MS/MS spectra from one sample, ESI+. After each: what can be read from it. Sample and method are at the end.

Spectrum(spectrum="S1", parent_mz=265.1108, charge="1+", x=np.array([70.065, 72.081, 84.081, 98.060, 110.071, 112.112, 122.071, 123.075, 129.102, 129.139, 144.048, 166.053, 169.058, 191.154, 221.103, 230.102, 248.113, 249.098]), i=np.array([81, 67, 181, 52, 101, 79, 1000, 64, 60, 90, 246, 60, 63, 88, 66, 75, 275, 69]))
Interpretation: Composition C12H17N4OS+; not identified further. RT 15 s.
Annotated peaks: 144.048 C6H10NOS+; 129.102 C6H13N2O+; 122.071 C6H8N3+; 112.112 C7H14N+; 110.071 C5H8N3+; 98.060 C5H8NO+; 84.081 C5H10N+; 72.081 C4H10N+; 70.065 C4H8N+

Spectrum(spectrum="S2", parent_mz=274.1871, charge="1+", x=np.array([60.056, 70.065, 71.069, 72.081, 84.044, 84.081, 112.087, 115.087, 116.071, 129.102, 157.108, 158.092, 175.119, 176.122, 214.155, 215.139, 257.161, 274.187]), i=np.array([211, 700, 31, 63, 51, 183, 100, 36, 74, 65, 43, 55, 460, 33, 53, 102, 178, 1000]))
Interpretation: Composition C11H24N5O3+; not identified further. RT 16 s.
Annotated peaks: 274.187 C11H24N5O3+ precursor; 257.161 C11H21N4O3+; 215.139 C10H19N2O3+; 214.155 C10H20N3O2+; 175.119 C6H15N4O2+; 158.092 C6H12N3O2+; 157.108 C6H13N4O+; 129.102 C6H13N2O+; 116.071 C5H10NO2+; 115.087 C5H11N2O+; 112.087 C5H10N3+; 84.081 C5H10N+; 84.044 C4H6NO+; 72.081 C4H10N+; 70.065 C4H8N+

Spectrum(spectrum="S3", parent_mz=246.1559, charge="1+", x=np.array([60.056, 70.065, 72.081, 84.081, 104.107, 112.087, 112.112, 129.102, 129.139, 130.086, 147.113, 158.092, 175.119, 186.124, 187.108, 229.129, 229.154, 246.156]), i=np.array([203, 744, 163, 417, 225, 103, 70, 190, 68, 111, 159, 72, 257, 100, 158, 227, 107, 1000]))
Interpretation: Likely formula C9H19N5O3 ([M+H]+, ion C9H20N5O3+). RT 14 s.
Candidates for C9H19N5O3 [M+H]+, with the chance of each: Arginylalanine, CC(NC(=O)C(N)CCCNC(=N)N)C(=O)O (0.10); not listed (0.90)
Annotated peaks: 246.156 C9H20N5O3+ precursor; 229.129 C9H17N4O3+; 187.108 C8H15N2O3+; 186.124 C8H16N3O2+; 175.119 C6H15N4O2+; 158.092 C6H12N3O2+; 147.113 C6H15N2O2+; 130.086 C6H12NO2+; 129.139 C7H17N2+; 129.102 C6H13N2O+; 112.112 C7H14N+; 112.087 C5H10N3+; 104.107 C5H14NO+; 84.081 C5H10N+; 72.081 C4H10N+; 70.065 C4H8N+

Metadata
Sample origin: Bacteroides massiliensis
Instrument: Q Exactive
Preparation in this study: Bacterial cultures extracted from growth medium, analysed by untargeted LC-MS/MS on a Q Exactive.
Treatment: bile acids added
Strain: G000312445 | Phocaeicola massiliensis B84634 = Timone 84634 = DSM 17679 = JCM 13223
Time: 72 h
Material: bacterial culture
Title: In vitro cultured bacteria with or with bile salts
